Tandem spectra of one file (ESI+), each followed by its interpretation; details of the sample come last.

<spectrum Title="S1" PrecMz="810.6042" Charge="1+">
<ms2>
<Peak Mz="125.000" h="4.3" assignment="C2H6O4P+"/>
<Peak Mz="184.073" h="100.0" assignment="C5H15NO4P+"/>
<Peak Mz="185.076" h="5.7"/>
<Peak Mz="806.570" h="6.6"/>
<Peak Mz="807.569" h="9.1"/>
<Peak Mz="808.586" h="11.9"/>
<Peak Mz="810.605" h="15.1" assignment="C46H85NO8P+ (precursor)"/>
</ms2>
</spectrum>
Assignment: [M+H]+ of PC 38:4, C46H84NO8P (rule-based lipid annotation). Sum composition; the individual chains are not resolved. Observed at 7.5 min.

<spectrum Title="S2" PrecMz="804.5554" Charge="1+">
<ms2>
<Peak Mz="146.981" h="9.8"/>
<Peak Mz="184.073" h="100.0" assignment="C5H15NO4P+"/>
<Peak Mz="185.076" h="9.5"/>
<Peak Mz="599.524" h="2.5"/>
<Peak Mz="621.483" h="17.2"/>
<Peak Mz="622.492" h="5.4" assignment="C37H69NO4P+"/>
<Peak Mz="625.519" h="3.2"/>
<Peak Mz="745.475" h="5.6" assignment="C43H70O8P+ (C3H9N lost)"/>
<Peak Mz="746.487" h="3.1"/>
<Peak Mz="804.552" h="19.1" assignment="C46H79NO8P+ (precursor)"/>
</ms2>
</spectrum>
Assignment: [M+H]+ of PC 38:7, C46H78NO8P. Observed at 7.4 min.

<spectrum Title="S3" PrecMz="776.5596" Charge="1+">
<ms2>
<Peak Mz="86.096" h="12.4" assignment="C5H12N+"/>
<Peak Mz="184.074" h="100.0" assignment="C5H15NO4P+"/>
<Peak Mz="185.072" h="8.3"/>
<Peak Mz="385.273" h="53.0" assignment="C25H37O3+"/>
<Peak Mz="386.275" h="9.6"/>
<Peak Mz="392.290" h="8.5" assignment="C20H43NO4P+"/>
<Peak Mz="635.548" h="12.6" assignment="C40H76O3P+"/>
<Peak Mz="719.459" h="13.5"/>
<Peak Mz="773.580" h="11.8"/>
<Peak Mz="776.563" h="25.9" assignment="C45H79NO7P+ (precursor)"/>
</ms2>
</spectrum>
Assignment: Composition C45H79NO7P+; not identified further. Class: Glycerophospholipids. Observed at 6.7 min.

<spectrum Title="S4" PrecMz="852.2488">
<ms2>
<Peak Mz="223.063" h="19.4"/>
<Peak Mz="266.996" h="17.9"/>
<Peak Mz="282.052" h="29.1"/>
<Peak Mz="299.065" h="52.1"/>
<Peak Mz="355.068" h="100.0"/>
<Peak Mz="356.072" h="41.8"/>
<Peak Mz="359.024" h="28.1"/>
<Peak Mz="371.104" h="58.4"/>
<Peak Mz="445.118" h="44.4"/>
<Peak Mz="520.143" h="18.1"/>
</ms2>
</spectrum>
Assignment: Unassigned. Observed at 6.8 min.

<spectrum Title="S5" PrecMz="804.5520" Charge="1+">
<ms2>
<Peak Mz="86.096" h="9.1" assignment="C5H12N+"/>
<Peak Mz="125.000" h="5.7" assignment="C2H6O4P+"/>
<Peak Mz="146.980" h="13.9"/>
<Peak Mz="184.073" h="90.9" assignment="C5H15NO4P+"/>
<Peak Mz="599.505" h="5.2"/>
<Peak Mz="621.485" h="26.7"/>
<Peak Mz="622.490" h="11.3"/>
<Peak Mz="745.476" h="13.1" assignment="C43H70O8P+ (C3H9N lost)"/>
<Peak Mz="746.483" h="5.0"/>
<Peak Mz="804.553" h="100.0" assignment="C46H79NO8P+ (precursor)"/>
</ms2>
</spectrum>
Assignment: [M+H]+ of PC 38:7, C46H78NO8P. Observed at 7.5 min.

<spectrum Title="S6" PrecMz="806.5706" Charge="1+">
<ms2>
<Peak Mz="184.073" h="100.0" assignment="C5H15NO4P+"/>
<Peak Mz="185.076" h="4.8"/>
<Peak Mz="804.553" h="9.0"/>
<Peak Mz="806.570" h="48.6" assignment="C46H81NO8P+ (precursor)"/>
</ms2>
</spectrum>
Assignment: phosphatidylcholine; PC 38:6; C46H80NO8P; [M+H]+. Observed at 6.2 min.

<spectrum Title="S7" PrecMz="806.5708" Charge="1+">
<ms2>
<Peak Mz="86.096" h="5.3" assignment="C5H12N+"/>
<Peak Mz="124.999" h="4.1" assignment="C2H6O4P+"/>
<Peak Mz="146.981" h="9.7"/>
<Peak Mz="184.073" h="100.0" assignment="C5H15NO4P+"/>
<Peak Mz="185.075" h="5.7"/>
<Peak Mz="621.489" h="12.8" assignment="C44H63NO+•"/>
<Peak Mz="622.495" h="8.8"/>
<Peak Mz="746.473" h="2.9"/>
<Peak Mz="804.557" h="20.3"/>
<Peak Mz="806.562" h="13.9" assignment="C46H81NO8P+ (precursor)"/>
</ms2>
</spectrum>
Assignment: C46H81NO8P+; most likely C46H80NO8P as [M+H]+. No structure assigned. Class: Glycerophospholipids. Observed at 7.4 min.

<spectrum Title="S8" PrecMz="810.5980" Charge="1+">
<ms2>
<Peak Mz="125.000" h="3.8"/>
<Peak Mz="184.073" h="100.0" assignment="C5H15NO4P+"/>
<Peak Mz="185.077" h="7.7"/>
<Peak Mz="806.571" h="12.2"/>
<Peak Mz="807.580" h="10.7"/>
<Peak Mz="808.582" h="12.9"/>
<Peak Mz="810.603" h="19.8" assignment="C46H85NO8P+ (precursor)"/>
</ms2>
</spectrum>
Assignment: [M+H]+ of PC 38:4, C46H84NO8P (rule-based lipid annotation). Observed at 7.4 min.

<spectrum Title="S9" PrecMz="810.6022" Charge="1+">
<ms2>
<Peak Mz="124.997" h="5.2"/>
<Peak Mz="184.073" h="100.0" assignment="C5H15NO4P+"/>
<Peak Mz="185.074" h="7.6"/>
<Peak Mz="806.571" h="8.1"/>
<Peak Mz="807.572" h="5.8"/>
<Peak Mz="808.579" h="11.3"/>
<Peak Mz="810.599" h="13.9" assignment="C46H85NO8P+ (precursor)"/>
</ms2>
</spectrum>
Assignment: PC 38:4, C46H84NO8P, [M+H]+; phosphatidylcholine by its class-specific fragments. Observed at 7.4 min.

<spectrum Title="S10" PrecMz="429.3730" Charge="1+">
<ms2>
<Peak Mz="163.112" h="9.1" assignment="C11H15O+"/>
<Peak Mz="165.091" h="48.3" assignment="C10H13O2+"/>
<Peak Mz="166.094" h="6.6"/>
<Peak Mz="175.111" h="3.3" assignment="C12H15O+"/>
<Peak Mz="177.091" h="5.6" assignment="C11H13O2+"/>
<Peak Mz="191.107" h="4.2"/>
<Peak Mz="205.122" h="7.6" assignment="C13H17O2+"/>
<Peak Mz="219.138" h="4.0" assignment="C14H19O2+"/>
<Peak Mz="303.231" h="3.8" assignment="C20H31O2+"/>
<Peak Mz="429.374" h="100.0" assignment="C29H49O2+ (precursor)"/>
</ms2>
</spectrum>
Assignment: Composition C29H49O2+; not identified further. Class: Prenol lipids. Observed at 6.6 min.

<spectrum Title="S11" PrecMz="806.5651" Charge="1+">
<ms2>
<Peak Mz="86.095" h="6.3"/>
<Peak Mz="124.999" h="7.6" assignment="C2H6O4P+"/>
<Peak Mz="146.980" h="6.3"/>
<Peak Mz="184.073" h="100.0" assignment="C5H15NO4P+"/>
<Peak Mz="185.074" h="8.2"/>
<Peak Mz="621.491" h="13.3"/>
<Peak Mz="622.496" h="2.8"/>
<Peak Mz="745.493" h="3.2"/>
<Peak Mz="804.550" h="33.1"/>
<Peak Mz="806.567" h="34.9" assignment="C46H81NO8P+ (precursor)"/>
</ms2>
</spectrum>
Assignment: C46H81NO8P+; most likely C46H80NO8P as [M+H]+. No structure assigned. Class: Glycerophospholipids. Observed at 7.3 min.

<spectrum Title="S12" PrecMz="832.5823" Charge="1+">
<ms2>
<Peak Mz="86.096" h="25.8" assignment="C5H12N+"/>
<Peak Mz="146.980" h="83.8" assignment="C2H5NaO4P+"/>
<Peak Mz="184.073" h="100.0"/>
<Peak Mz="646.490" h="23.0" assignment="C37H70NNaO4P+"/>
<Peak Mz="647.505" h="27.1"/>
<Peak Mz="649.514" h="50.3"/>
<Peak Mz="828.549" h="48.0"/>
<Peak Mz="829.554" h="46.2"/>
<Peak Mz="830.568" h="58.6"/>
<Peak Mz="832.585" h="84.0" assignment="C46H84NNaO8P+ (precursor)"/>
</ms2>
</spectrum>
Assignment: Composition C46H84NNaO8P+; not identified further. Class: Glycerophospholipids. This ion alone may not settle the call. Observed at 7.5 min.

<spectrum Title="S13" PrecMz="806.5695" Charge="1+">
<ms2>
<Peak Mz="184.073" h="100.0" assignment="C5H15NO4P+"/>
<Peak Mz="185.076" h="6.2"/>
<Peak Mz="804.552" h="8.1"/>
<Peak Mz="806.569" h="42.0" assignment="C46H81NO8P+ (precursor)"/>
</ms2>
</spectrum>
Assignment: Level 3: PC 38:6 | C46H80NO8P | [M+H]+. Only the total of carbons and double bonds is known. Observed at 6.2 min.

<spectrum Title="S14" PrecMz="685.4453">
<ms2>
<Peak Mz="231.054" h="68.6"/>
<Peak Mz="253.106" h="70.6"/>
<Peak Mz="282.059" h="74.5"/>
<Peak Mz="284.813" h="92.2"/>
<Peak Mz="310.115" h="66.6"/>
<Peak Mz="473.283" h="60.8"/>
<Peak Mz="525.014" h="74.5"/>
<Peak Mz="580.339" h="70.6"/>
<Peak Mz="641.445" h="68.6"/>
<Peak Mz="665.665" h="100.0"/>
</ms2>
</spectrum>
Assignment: No confident match or formula. Observed at 7.1 min.

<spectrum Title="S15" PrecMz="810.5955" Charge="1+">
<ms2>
<Peak Mz="125.000" h="4.9" assignment="C2H6O4P+"/>
<Peak Mz="184.072" h="100.0" assignment="C5H15NO4P+"/>
<Peak Mz="185.076" h="11.0"/>
<Peak Mz="806.565" h="10.8"/>
<Peak Mz="807.577" h="9.1"/>
<Peak Mz="808.581" h="7.4"/>
<Peak Mz="810.597" h="14.5" assignment="C46H85NO8P+ (precursor)"/>
</ms2>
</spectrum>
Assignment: Level 3: PC 38:4 | C46H84NO8P | [M+H]+. Observed at 7.4 min.

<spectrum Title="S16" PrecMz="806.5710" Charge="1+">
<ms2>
<Peak Mz="86.096" h="4.4" assignment="C5H12N+"/>
<Peak Mz="124.999" h="5.1" assignment="C2H6O4P+"/>
<Peak Mz="146.982" h="12.4"/>
<Peak Mz="184.073" h="100.0" assignment="C5H15NO4P+"/>
<Peak Mz="185.077" h="6.8"/>
<Peak Mz="600.511" h="4.6" assignment="C35H71NO4P+"/>
<Peak Mz="621.485" h="12.2"/>
<Peak Mz="745.454" h="3.1"/>
<Peak Mz="804.546" h="26.0"/>
<Peak Mz="806.570" h="23.2" assignment="C46H81NO8P+ (precursor)"/>
</ms2>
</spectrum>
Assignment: C46H81NO8P+; most likely C46H80NO8P as [M+H]+. No structure assigned. Class: Glycerophospholipids. Observed at 7.4 min.

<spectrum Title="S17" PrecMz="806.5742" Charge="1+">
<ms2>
<Peak Mz="125.000" h="4.4" assignment="C2H6O4P+"/>
<Peak Mz="146.981" h="7.4"/>
<Peak Mz="184.073" h="100.0" assignment="C5H15NO4P+"/>
<Peak Mz="185.078" h="6.0"/>
<Peak Mz="599.510" h="2.9"/>
<Peak Mz="621.485" h="9.9"/>
<Peak Mz="622.486" h="5.2"/>
<Peak Mz="746.480" h="2.9"/>
<Peak Mz="804.553" h="22.0"/>
<Peak Mz="806.569" h="22.0" assignment="C46H81NO8P+ (precursor)"/>
</ms2>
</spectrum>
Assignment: C46H81NO8P+; most likely C46H80NO8P as [M+H]+. No structure assigned. Class: Glycerophospholipids. Observed at 7.4 min.

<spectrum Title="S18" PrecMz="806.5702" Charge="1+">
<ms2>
<Peak Mz="184.073" h="100.0" assignment="C5H15NO4P+"/>
<Peak Mz="185.076" h="3.6"/>
<Peak Mz="745.480" h="2.0"/>
<Peak Mz="804.552" h="6.2"/>
<Peak Mz="806.570" h="42.9" assignment="C46H81NO8P+ (precursor)"/>
</ms2>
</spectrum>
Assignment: Level 3: PC 38:6 | C46H80NO8P | [M+H]+. Observed at 6.2 min.

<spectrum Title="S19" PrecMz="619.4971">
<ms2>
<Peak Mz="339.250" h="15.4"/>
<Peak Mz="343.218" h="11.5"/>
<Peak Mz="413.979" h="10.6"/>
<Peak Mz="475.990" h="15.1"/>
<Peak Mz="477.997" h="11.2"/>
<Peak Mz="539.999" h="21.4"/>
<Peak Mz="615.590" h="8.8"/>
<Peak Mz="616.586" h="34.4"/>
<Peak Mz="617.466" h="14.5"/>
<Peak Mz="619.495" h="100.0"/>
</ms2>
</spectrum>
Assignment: No confident match or formula. Observed at 6.5 min.

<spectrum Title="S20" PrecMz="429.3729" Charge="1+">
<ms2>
<Peak Mz="137.132" h="3.3" assignment="C10H17+"/>
<Peak Mz="163.112" h="6.3" assignment="C11H15O+"/>
<Peak Mz="164.114" h="3.5"/>
<Peak Mz="165.091" h="51.4" assignment="C10H13O2+"/>
<Peak Mz="175.111" h="3.6" assignment="C12H15O+"/>
<Peak Mz="177.090" h="3.5" assignment="C11H13O2+"/>
<Peak Mz="205.122" h="4.1" assignment="C13H17O2+"/>
<Peak Mz="219.138" h="5.1" assignment="C14H19O2+"/>
<Peak Mz="401.340" h="3.2" assignment="C27H45O2+ (C2H4 lost)"/>
<Peak Mz="429.372" h="100.0" assignment="C29H49O2+ (precursor)"/>
</ms2>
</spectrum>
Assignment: Composition C29H49O2+; not identified further. Observed at 6.5 min.

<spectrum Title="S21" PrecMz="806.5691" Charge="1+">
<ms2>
<Peak Mz="184.073" h="100.0" assignment="C5H15NO4P+"/>
<Peak Mz="185.076" h="5.5"/>
<Peak Mz="804.552" h="7.9"/>
<Peak Mz="806.569" h="42.3" assignment="C46H81NO8P+ (precursor)"/>
</ms2>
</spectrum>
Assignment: Level 3: PC 38:6 | C46H80NO8P | [M+H]+. Observed at 6.2 min.

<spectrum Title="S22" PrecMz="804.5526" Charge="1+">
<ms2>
<Peak Mz="146.982" h="18.9"/>
<Peak Mz="184.073" h="97.7" assignment="C5H15NO4P+"/>
<Peak Mz="185.075" h="4.7"/>
<Peak Mz="313.277" h="3.5"/>
<Peak Mz="599.505" h="5.3"/>
<Peak Mz="621.484" h="25.2"/>
<Peak Mz="622.495" h="9.4"/>
<Peak Mz="745.480" h="15.3" assignment="C43H70O8P+ (C3H9N lost)"/>
<Peak Mz="746.482" h="7.1"/>
<Peak Mz="804.552" h="100.0" assignment="C46H79NO8P+ (precursor)"/>
</ms2>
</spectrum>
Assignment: [M+H]+ of PC 38:7, C46H78NO8P. Observed at 7.4 min.

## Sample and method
Species: Homo sapiens
Mass spectrometer: maXis
Title: DrugMetabolism
